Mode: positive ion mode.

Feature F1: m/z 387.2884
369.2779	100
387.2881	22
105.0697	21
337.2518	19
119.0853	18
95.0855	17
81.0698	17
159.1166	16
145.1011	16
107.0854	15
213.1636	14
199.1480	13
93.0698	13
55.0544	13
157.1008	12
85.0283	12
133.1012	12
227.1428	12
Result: Ion formula C25H39O3+; adduct and structure open. Likely class: Steroids and steroid derivatives. (p = 1.00). Retention 6.9 min.
Peaks: 387.2881 = C25H39O3+ (precursor); 369.2779 = C25H37O2+ (loss of H2O); 337.2518 = C24H33O+ (loss of CH6O2); 227.1428 = C16H19O+; 213.1636 = C16H21+; 199.1480 = C15H19+; 159.1166 = C12H15+; 157.1008 = C12H13+; 145.1011 = C11H13+; 133.1012 = C10H13+; 119.0853 = C9H11+; 107.0854 = C8H11+; 105.0697 = C8H9+; 95.0855 = C7H11+; 93.0698 = C7H9+; 85.0283 = C4H5O2+; 81.0698 = C6H9+; 55.0544 = C4H7+

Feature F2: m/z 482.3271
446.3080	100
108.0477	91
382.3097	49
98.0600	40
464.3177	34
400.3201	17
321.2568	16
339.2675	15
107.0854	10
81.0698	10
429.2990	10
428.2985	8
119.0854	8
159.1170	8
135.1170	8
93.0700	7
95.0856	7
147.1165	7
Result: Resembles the [M+H]+ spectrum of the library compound (CC(CCC(=O)O)C1CCC2C3C(O)CC4CC(N(C)CCS(=O)(=O)O)CCC4(C)C3CCC12C, m/z 514.3197); the precursor differs by -O2. That gives C27H47NO4S ([M+H]+). The scaffold is a hypothesis. Retention 6.2 min.
Peaks: 464.3177 = C27H46NO3S+ (loss of H2O); 446.3080 = C27H44NO2S+ (loss of 2 H2O); 428.2985 = C27H42NOS+ (loss of 3 H2O); 339.2675 = C24H35O+; 321.2568 = C24H33+; 159.1170 = C12H15+; 147.1165 = C11H15+; 135.1170 = C10H15+; 119.0854 = C9H11+; 108.0477 = C3H10NOS+; 107.0854 = C8H11+; 95.0856 = C7H11+; 93.0700 = C7H9+; 81.0698 = C6H9+

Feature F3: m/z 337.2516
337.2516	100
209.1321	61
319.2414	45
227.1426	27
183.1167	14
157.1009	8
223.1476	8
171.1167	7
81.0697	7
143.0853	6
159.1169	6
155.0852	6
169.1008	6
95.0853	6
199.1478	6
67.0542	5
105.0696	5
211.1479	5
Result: Tentative composition C24H33O+. Possibly formed in the source. (p = 0.84). Retention 6.1 min.
Peaks: 337.2516 = C24H33O+ (precursor); 319.2414 = C24H31+ (loss of H2O); 227.1426 = C16H19O+; 223.1476 = C17H19+; 211.1479 = C16H19+; 209.1321 = C16H17+; 199.1478 = C15H19+; 183.1167 = C14H15+; 171.1167 = C13H15+; 169.1008 = C13H13+; 159.1169 = C12H15+; 157.1009 = C12H13+; 155.0852 = C12H11+; 143.0853 = C11H11+; 105.0696 = C8H9+; 95.0853 = C7H11+; 81.0697 = C6H9+; 67.0542 = C5H7+

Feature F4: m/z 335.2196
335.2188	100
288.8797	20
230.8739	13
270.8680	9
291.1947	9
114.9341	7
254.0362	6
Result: Unknown. Retention 6.4 min.

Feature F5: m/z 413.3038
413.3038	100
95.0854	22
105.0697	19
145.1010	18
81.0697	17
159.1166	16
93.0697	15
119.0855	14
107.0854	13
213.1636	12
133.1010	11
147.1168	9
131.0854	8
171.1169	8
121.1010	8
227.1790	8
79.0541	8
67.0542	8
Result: Level 3: related to the [M+H]+ ion of Dehydroeburicoic acid, C=C(CCC(C(=O)O)C1CCC2(C)C3=CCC4C(C)(CCC(O)C4(C)C)C3=CCC12C)C(C)C, with -C4H8 (-56.0626 Da). So [M+H]+ of C27H40O3. The formula is firmer than the structure. Retention 6.2 min.
Peaks: 413.3038 = C27H41O3+ (precursor); 227.1790 = C17H23+; 213.1636 = C16H21+; 171.1169 = C13H15+; 159.1166 = C12H15+; 147.1168 = C11H15+; 145.1010 = C11H13+; 133.1010 = C10H13+; 131.0854 = C10H11+; 121.1010 = C9H13+; 119.0855 = C9H11+; 107.0854 = C8H11+; 105.0697 = C8H9+; 95.0854 = C7H11+; 93.0697 = C7H9+; 81.0697 = C6H9+; 79.0541 = C6H7+; 67.0542 = C5H7+

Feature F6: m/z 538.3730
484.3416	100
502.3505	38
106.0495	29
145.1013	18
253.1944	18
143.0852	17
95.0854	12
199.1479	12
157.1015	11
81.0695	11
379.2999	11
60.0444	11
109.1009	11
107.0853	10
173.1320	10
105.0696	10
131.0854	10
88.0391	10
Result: Ion C30H52NO7+, likely [M+H]+ of C30H51NO7; structure open. Likely class: Steroids and steroid derivatives. (p = 0.97). Retention 6.3 min.
Peaks: 502.3505 = C30H48NO5+ (loss of 2 H2O); 484.3416 = C30H46NO4+ (loss of 3 H2O); 379.2999 = C27H39O+; 253.1944 = C19H25+; 199.1479 = C15H19+; 173.1320 = C13H17+; 157.1015 = C12H13+; 145.1013 = C11H13+; 143.0852 = C11H11+; 131.0854 = C10H11+; 109.1009 = C8H13+; 107.0853 = C8H11+; 106.0495 = C3H8NO3+; 105.0696 = C8H9+; 95.0854 = C7H11+; 88.0391 = C3H6NO2+; 81.0695 = C6H9+; 60.0444 = C2H6NO+
Ranked candidates for C30H51NO7 [M+H]+: CC(CCCC(C)C1CCC2C3C(O)CC4CC(O)CCC4(C)C3CC(O)C12C)C(=O)NC(CO)C(=O)O (in silico): 0.15; not listed: 0.85

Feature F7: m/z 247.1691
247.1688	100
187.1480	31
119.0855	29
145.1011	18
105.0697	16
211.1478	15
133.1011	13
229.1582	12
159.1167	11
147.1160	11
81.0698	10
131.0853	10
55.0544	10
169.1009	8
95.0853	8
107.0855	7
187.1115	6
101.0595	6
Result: Ion formula C16H23O2+; adduct and structure open. (p = 1.00). Retention 6.2 min.
Peaks: 247.1688 = C16H23O2+ (precursor); 229.1582 = C16H21O+ (loss of H2O); 211.1478 = C16H19+ (loss of 2 H2O); 187.1480 = C14H19+ (loss of C2H4O2); 187.1115 = C13H15O+ (loss of C3H8O); 169.1009 = C13H13+ (loss of C3H10O2); 159.1167 = C12H15+ (loss of C4H8O2); 147.1160 = C11H15+; 145.1011 = C11H13+; 133.1011 = C10H13+; 131.0853 = C10H11+; 119.0855 = C9H11+; 107.0855 = C8H11+; 105.0697 = C8H9+; 101.0595 = C5H9O2+; 95.0853 = C7H11+; 81.0698 = C6H9+; 55.0544 = C4H7+

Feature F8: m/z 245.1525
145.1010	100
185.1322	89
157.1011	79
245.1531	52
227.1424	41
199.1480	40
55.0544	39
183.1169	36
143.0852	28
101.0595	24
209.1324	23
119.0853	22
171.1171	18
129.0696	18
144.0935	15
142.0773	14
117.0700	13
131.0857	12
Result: Ion formula C16H21O2+; adduct and structure open. (p = 0.99). Retention 6.2 min.
Peaks: 245.1531 = C16H21O2+ (precursor); 227.1424 = C16H19O+ (loss of H2O); 209.1324 = C16H17+ (loss of 2 H2O); 199.1480 = C15H19+ (loss of CH2O2); 185.1322 = C14H17+ (loss of C2H4O2); 183.1169 = C14H15+ (loss of C2H6O2); 171.1171 = C13H15+ (loss of C3H6O2); 157.1011 = C12H13+ (loss of C4H8O2); 145.1010 = C11H13+; 144.0935 = C11H12+•; 143.0852 = C11H11+; 142.0773 = C11H10+•; 131.0857 = C10H11+; 129.0696 = C10H9+; 119.0853 = C9H11+; 117.0700 = C9H9+; 101.0595 = C5H9O2+; 55.0544 = C4H7+

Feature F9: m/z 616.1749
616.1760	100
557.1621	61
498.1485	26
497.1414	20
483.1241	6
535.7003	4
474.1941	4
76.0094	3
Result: No confident match or formula. Retention 6.2 min.

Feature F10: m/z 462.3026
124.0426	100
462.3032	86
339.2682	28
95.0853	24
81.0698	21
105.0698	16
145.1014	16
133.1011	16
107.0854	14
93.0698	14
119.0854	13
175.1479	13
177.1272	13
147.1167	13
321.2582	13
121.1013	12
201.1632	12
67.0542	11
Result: Ion formula C27H44NO3S+; adduct and structure open. Likely class: Steroids and steroid derivatives. (p = 0.98). Retention 6.3 min.
Peaks: 462.3032 = C27H44NO3S+ (precursor); 339.2682 = C24H35O+; 321.2582 = C24H33+; 201.1632 = C15H21+; 177.1272 = C12H17O+; 175.1479 = C13H19+; 147.1167 = C11H15+; 145.1014 = C11H13+; 133.1011 = C10H13+; 124.0426 = C3H10NO2S+; 121.1013 = C9H13+; 119.0854 = C9H11+; 107.0854 = C8H11+; 105.0698 = C8H9+; 95.0853 = C7H11+; 93.0698 = C7H9+; 81.0698 = C6H9+; 67.0542 = C5H7+

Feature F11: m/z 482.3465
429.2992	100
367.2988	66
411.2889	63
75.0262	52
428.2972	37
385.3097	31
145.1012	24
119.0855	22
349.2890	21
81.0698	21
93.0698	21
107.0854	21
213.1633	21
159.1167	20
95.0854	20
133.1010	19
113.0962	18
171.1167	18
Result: Ion C27H48NO6+, likely [M+NH4]+ of C27H44O6; structure open. Likely class: Steroids and steroid derivatives. (p = 0.84). Retention 6.4 min.
Peaks: 429.2992 = C27H41O4+ (loss of 2 H2O + NH3); 411.2889 = C27H39O3+ (loss of H9NO3); 385.3097 = C26H41O2+ (loss of CH7NO4); 367.2988 = C26H39O+; 349.2890 = C26H37+; 213.1633 = C16H21+; 171.1167 = C13H15+; 159.1167 = C12H15+; 145.1012 = C11H13+; 133.1010 = C10H13+; 119.0855 = C9H11+; 113.0962 = C7H13O+; 107.0854 = C8H11+; 95.0854 = C7H11+; 93.0698 = C7H9+; 81.0698 = C6H9+
Ranked candidates for C27H44O6 [M+NH4]+: CC(C(=O)O)C(=O)CCC(C)C1CCC2C3C(O)CC4CC(O)CCC4(C)C3CC(O)C12C (in silico): 0.12; CC(CC=CC(CO)C(=O)O)C1CCC2C3C(O)CC4CC(O)CCC4(C)C3CC(O)C12C: 0.03; not listed: 0.85

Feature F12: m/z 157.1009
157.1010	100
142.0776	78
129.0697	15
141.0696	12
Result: Ion formula C12H13+; adduct and structure open. (p = 1.00) Possibly an in-source product of F8. Retention 6.1 min.
Peaks: 157.1010 = C12H13+ (precursor); 142.0776 = C11H10+•; 141.0696 = C11H9+ (loss of CH4); 129.0697 = C10H9+ (loss of C2H4)

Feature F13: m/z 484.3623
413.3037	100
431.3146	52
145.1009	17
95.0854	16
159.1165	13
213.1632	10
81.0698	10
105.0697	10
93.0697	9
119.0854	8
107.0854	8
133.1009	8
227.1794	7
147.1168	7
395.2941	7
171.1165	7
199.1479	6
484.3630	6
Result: Ion formula C27H50NO6+; adduct and structure open. Likely class: Steroids and steroid derivatives. (p = 1.00). Retention 6.2 min.
Peaks: 484.3630 = C27H50NO6+ (precursor); 431.3146 = C27H43O4+ (loss of 2 H2O + NH3); 413.3037 = C27H41O3+ (loss of H9NO3); 395.2941 = C27H39O2+ (loss of H11NO4); 227.1794 = C17H23+; 213.1632 = C16H21+; 199.1479 = C15H19+; 171.1165 = C13H15+; 159.1165 = C12H15+; 147.1168 = C11H15+; 145.1009 = C11H13+; 133.1009 = C10H13+; 119.0854 = C9H11+; 107.0854 = C8H11+; 105.0697 = C8H9+; 95.0854 = C7H11+; 93.0697 = C7H9+; 81.0698 = C6H9+

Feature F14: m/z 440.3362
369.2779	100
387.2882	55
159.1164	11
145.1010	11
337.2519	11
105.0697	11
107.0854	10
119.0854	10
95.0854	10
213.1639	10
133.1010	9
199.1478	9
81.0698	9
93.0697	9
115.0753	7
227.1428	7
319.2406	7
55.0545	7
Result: Ion formula C25H46NO5+; adduct and structure open. Likely class: Steroids and steroid derivatives. (p = 1.00). Retention 6.9 min.
Peaks: 387.2882 = C25H39O3+ (loss of 2 H2O + NH3); 369.2779 = C25H37O2+ (loss of H9NO3); 337.2519 = C24H33O+; 227.1428 = C16H19O+; 213.1639 = C16H21+; 199.1478 = C15H19+; 159.1164 = C12H15+; 145.1010 = C11H13+; 133.1010 = C10H13+; 119.0854 = C9H11+; 115.0753 = C6H11O2+; 107.0854 = C8H11+; 105.0697 = C8H9+; 95.0854 = C7H11+; 93.0697 = C7H9+; 81.0698 = C6H9+; 55.0545 = C4H7+

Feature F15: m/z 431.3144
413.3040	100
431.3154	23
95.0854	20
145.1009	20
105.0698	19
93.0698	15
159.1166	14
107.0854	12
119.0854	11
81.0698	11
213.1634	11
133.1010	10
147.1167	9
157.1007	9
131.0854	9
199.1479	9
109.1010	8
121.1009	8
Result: Ion formula C27H43O4+; adduct and structure open. Likely class: Steroids and steroid derivatives. (p = 1.00) Co-elutes with F13, which gives this ion as a fragment: possibly formed in the source. Retention 6.2 min.
Peaks: 431.3154 = C27H43O4+ (precursor); 413.3040 = C27H41O3+ (loss of H2O); 213.1634 = C16H21+; 199.1479 = C15H19+; 159.1166 = C12H15+; 157.1007 = C12H13+; 147.1167 = C11H15+; 145.1009 = C11H13+; 133.1010 = C10H13+; 131.0854 = C10H11+; 121.1009 = C9H13+; 119.0854 = C9H11+; 109.1010 = C8H13+; 107.0854 = C8H11+; 105.0698 = C8H9+; 95.0854 = C7H11+; 93.0698 = C7H9+; 81.0698 = C6H9+

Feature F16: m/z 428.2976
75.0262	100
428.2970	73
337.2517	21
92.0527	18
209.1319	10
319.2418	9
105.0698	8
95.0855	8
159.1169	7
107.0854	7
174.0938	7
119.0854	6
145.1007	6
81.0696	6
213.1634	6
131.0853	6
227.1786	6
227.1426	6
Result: Tentative composition C27H42NOS+. (p = 0.51). Retention 6.3 min.
Peaks: 428.2970 = C27H42NOS+ (precursor); 337.2517 = C24H33O+ (loss of C3H9NS); 319.2418 = C24H31+; 227.1786 = C17H23+; 227.1426 = C16H19O+; 213.1634 = C16H21+; 209.1319 = C16H17+; 174.0938 = C8H16NOS+; 159.1169 = C12H15+; 145.1007 = C11H13+; 131.0853 = C10H11+; 119.0854 = C9H11+; 107.0854 = C8H11+; 105.0698 = C8H9+; 95.0855 = C7H11+; 92.0527 = C3H10NS+; 81.0696 = C6H9+; 75.0262 = C3H7S+

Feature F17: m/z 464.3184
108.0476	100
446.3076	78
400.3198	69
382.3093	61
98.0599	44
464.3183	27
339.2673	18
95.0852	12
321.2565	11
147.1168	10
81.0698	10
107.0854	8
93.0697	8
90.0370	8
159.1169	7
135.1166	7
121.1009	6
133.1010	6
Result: Tentative composition C27H46NO3S+. (p = 0.80). Retention 6.0 min.
Peaks: 464.3183 = C27H46NO3S+ (precursor); 446.3076 = C27H44NO2S+ (loss of H2O); 400.3198 = C26H42NO2+ (loss of CH4OS); 382.3093 = C26H40NO+ (loss of CH6O2S); 339.2673 = C24H35O+; 321.2565 = C24H33+; 159.1169 = C12H15+; 147.1168 = C11H15+; 135.1166 = C10H15+; 133.1010 = C10H13+; 121.1009 = C9H13+; 108.0476 = C3H10NOS+; 107.0854 = C8H11+; 98.0599 = C5H8NO+; 95.0852 = C7H11+; 93.0697 = C7H9+; 90.0370 = C3H8NS+; 81.0698 = C6H9+

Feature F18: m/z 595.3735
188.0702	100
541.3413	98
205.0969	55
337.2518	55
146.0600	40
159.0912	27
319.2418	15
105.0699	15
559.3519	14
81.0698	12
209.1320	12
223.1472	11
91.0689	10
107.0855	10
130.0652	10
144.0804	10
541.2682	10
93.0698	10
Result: Putatively Trp-CA (C35H50N2O6, [M+H]+): CC(CCC(=O)NC(Cc1c[nH]c2ccccc12)C(=O)O)C1CCC2C3C(O)CC4CC(O)CCC4(C)C3CC(O)C12C. Retention 6.3 min.
Peaks: 541.3413 = C35H45N2O3+ (loss of 3 H2O); 337.2518 = C24H33O+; 319.2418 = C24H31+; 223.1472 = C17H19+; 209.1320 = C16H17+; 205.0969 = C11H13N2O2+; 188.0702 = C11H10NO2+; 159.0912 = C10H11N2+ tryptophan immonium; 146.0600 = C9H8NO+; 144.0804 = C10H10N+; 130.0652 = C9H8N+ indolylmethyl (quinolinium); 107.0855 = C8H11+; 105.0699 = C8H9+; 93.0698 = C7H9+; 81.0698 = C6H9+

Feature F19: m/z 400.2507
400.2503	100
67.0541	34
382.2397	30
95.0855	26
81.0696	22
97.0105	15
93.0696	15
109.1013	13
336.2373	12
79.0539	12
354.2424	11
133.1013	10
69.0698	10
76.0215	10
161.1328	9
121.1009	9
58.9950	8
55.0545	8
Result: Tentative composition C21H38NO4S+. (p = 0.89). Retention 6.5 min.
Peaks: 400.2503 = C21H38NO4S+ (precursor); 382.2397 = C21H36NO3S+ (loss of H2O); 161.1328 = C12H17+; 133.1013 = C10H13+; 121.1009 = C9H13+; 109.1013 = C8H13+; 97.0105 = C5H5S+; 95.0855 = C7H11+; 93.0696 = C7H9+; 81.0696 = C6H9+; 79.0539 = C6H7+; 76.0215 = C2H6NS+; 69.0698 = C5H9+; 67.0541 = C5H7+; 58.9950 = C2H3S+; 55.0545 = C4H7+

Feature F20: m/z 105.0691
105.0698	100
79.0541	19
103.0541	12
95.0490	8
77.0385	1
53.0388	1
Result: Ion formula C8H9+; adduct and structure open. (p = 1.00). Retention 6.2 min.
Peaks: 105.0698 = C8H9+ (precursor); 79.0541 = C6H7+ (loss of C2H2); 77.0385 = C6H5+ (loss of C2H4); 53.0388 = C4H5+ (loss of C4H4)

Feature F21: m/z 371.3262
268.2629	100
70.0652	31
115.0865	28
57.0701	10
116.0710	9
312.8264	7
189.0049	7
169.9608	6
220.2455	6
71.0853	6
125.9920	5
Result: Ion formula C21H43N2O3+; adduct and structure open. Likely class: Carboxylic acids and derivatives. (p = 1.00). Retention 6.8 min.
Peaks: 268.2629 = C17H34NO+; 116.0710 = C5H10NO2+; 115.0865 = C5H11N2O+; 71.0853 = C5H11+; 70.0652 = C4H8N+; 57.0701 = C4H9+

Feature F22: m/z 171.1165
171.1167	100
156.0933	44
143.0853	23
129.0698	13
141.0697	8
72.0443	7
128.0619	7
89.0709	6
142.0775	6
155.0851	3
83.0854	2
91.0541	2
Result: Ion formula C13H15+; adduct and structure open. (p = 0.98). Retention 6.1 min.
Peaks: 171.1167 = C13H15+ (precursor); 156.0933 = C12H12+•; 155.0851 = C12H11+ (loss of CH4); 143.0853 = C11H11+ (loss of C2H4); 142.0775 = C11H10+•; 141.0697 = C11H9+ (loss of C2H6); 129.0698 = C10H9+ (loss of C3H6); 128.0619 = C10H8+•; 91.0541 = C7H7+ (loss of C6H8); 83.0854 = C6H11+ (loss of C7H4)

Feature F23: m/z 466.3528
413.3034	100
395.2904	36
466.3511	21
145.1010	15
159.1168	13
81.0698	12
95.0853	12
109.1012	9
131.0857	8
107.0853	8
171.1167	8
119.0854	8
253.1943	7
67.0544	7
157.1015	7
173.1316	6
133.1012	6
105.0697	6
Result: Ion C27H48NO5+, likely [M+NH4]+ of C27H44O5; structure open. Likely class: Steroids and steroid derivatives. (p = 0.94). Retention 6.9 min.
Peaks: 466.3511 = C27H48NO5+ (precursor); 413.3034 = C27H41O3+ (loss of 2 H2O + NH3); 253.1943 = C19H25+; 173.1316 = C13H17+; 171.1167 = C13H15+; 159.1168 = C12H15+; 157.1015 = C12H13+; 145.1010 = C11H13+; 133.1012 = C10H13+; 131.0857 = C10H11+; 119.0854 = C9H11+; 109.1012 = C8H13+; 107.0853 = C8H11+; 105.0697 = C8H9+; 95.0853 = C7H11+; 81.0698 = C6H9+; 67.0544 = C5H7+
Ranked candidates for C27H44O5 [M+NH4]+: 7beta,12alpha-Dihydroxy-3-oxo-5beta-cholestan-26-oic acid, CC(CCCC(C)C1CCC2C3C(O)CC4CC(=O)CCC4(C)C3CC(O)C12C)C(=O)O: 0.18; not listed: 0.82

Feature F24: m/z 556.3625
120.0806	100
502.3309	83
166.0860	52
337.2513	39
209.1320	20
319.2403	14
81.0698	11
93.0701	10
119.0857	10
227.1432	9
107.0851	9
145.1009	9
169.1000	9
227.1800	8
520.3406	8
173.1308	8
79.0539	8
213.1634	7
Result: C33H49NO6, [M+H]+: Phe-CA or an isomer (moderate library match). CC(CCC(=O)NC(Cc1ccccc1)C(=O)O)C1CCC2C3C(O)CC4CC(O)CCC4(C)C3CC(O)C12C Alternative with the same formula: Phe-gMCA (CC(CCC(=O)NC(Cc1ccccc1)C(=O)O)C1CCC2C3C(O)C(O)C4CC(O)CCC4(C)C3CCC12C). Retention 6.5 min.
Peaks: 520.3406 = C33H46NO4+ (loss of 2 H2O); 502.3309 = C33H44NO3+ (loss of 3 H2O); 337.2513 = C24H33O+; 319.2403 = C24H31+; 227.1800 = C17H23+; 227.1432 = C16H19O+; 213.1634 = C16H21+; 209.1320 = C16H17+; 169.1000 = C13H13+; 166.0860 = C9H12NO2+; 145.1009 = C11H13+; 120.0806 = C8H10N+; 119.0857 = C9H11+; 107.0851 = C8H11+; 93.0701 = C7H9+; 81.0698 = C6H9+

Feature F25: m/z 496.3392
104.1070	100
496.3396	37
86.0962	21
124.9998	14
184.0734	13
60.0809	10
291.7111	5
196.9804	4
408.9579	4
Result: C24H51NO7P, [M]+: LPC 16:0 or an isomer (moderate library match). (lysophosphatidylcholine). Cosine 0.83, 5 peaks. Retention 6.8 min.
Peaks: 496.3396 = C24H51NO7P+ (precursor); 184.0734 = C5H15NO4P+; 124.9998 = C2H6O4P+; 104.1070 = C5H14NO+; 86.0962 = C5H12N+; 60.0809 = C3H10N+

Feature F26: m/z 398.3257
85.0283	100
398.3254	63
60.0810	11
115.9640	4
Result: Ion formula C23H44NO4+; adduct and structure open. Likely class: Fatty Acyls. (p = 1.00). Retention 6.8 min.
Peaks: 398.3254 = C23H44NO4+ (precursor); 85.0283 = C4H5O2+; 60.0810 = C3H10N+

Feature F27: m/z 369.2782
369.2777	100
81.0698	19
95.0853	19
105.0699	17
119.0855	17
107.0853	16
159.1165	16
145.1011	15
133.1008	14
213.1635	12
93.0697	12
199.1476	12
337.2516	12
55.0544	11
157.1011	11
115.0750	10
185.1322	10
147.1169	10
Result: Ion formula C25H37O2+; adduct and structure open. Likely class: Steroids and steroid derivatives. (p = 0.99). Retention 6.9 min.
Peaks: 369.2777 = C25H37O2+ (precursor); 337.2516 = C24H33O+ (loss of CH4O); 213.1635 = C16H21+; 199.1476 = C15H19+; 185.1322 = C14H17+; 159.1165 = C12H15+; 157.1011 = C12H13+; 147.1169 = C11H15+; 145.1011 = C11H13+; 133.1008 = C10H13+; 119.0855 = C9H11+; 115.0750 = C6H11O2+; 107.0853 = C8H11+; 105.0699 = C8H9+; 95.0853 = C7H11+; 93.0697 = C7H9+; 81.0698 = C6H9+; 55.0544 = C4H7+

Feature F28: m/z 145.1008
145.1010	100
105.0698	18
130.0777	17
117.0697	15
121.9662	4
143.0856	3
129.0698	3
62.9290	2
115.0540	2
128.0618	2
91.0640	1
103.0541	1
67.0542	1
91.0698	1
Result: Ion formula C11H13+; adduct and structure open. (p = 1.00). Retention 6.1 min.
Peaks: 145.1010 = C11H13+ (precursor); 130.0777 = C10H10+•; 129.0698 = C10H9+ (loss of CH4); 117.0697 = C9H9+ (loss of C2H4); 115.0540 = C9H7+ (loss of C2H6); 105.0698 = C8H9+ (loss of C3H4); 103.0541 = C8H7+ (loss of C3H6); 67.0542 = C5H7+ (loss of C6H6)

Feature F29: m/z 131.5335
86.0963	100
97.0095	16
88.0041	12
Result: Not annotated. Retention 6.7 min.

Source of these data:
Source: Mus musculus
Acquired on: Q Exactive
Study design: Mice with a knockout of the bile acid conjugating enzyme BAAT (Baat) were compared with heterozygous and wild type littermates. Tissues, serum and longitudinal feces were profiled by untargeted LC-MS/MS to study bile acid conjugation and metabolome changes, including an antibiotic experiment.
Sample: extract: 70% methanol; material: ileum
Study: BAAT knockout mouse metabolome
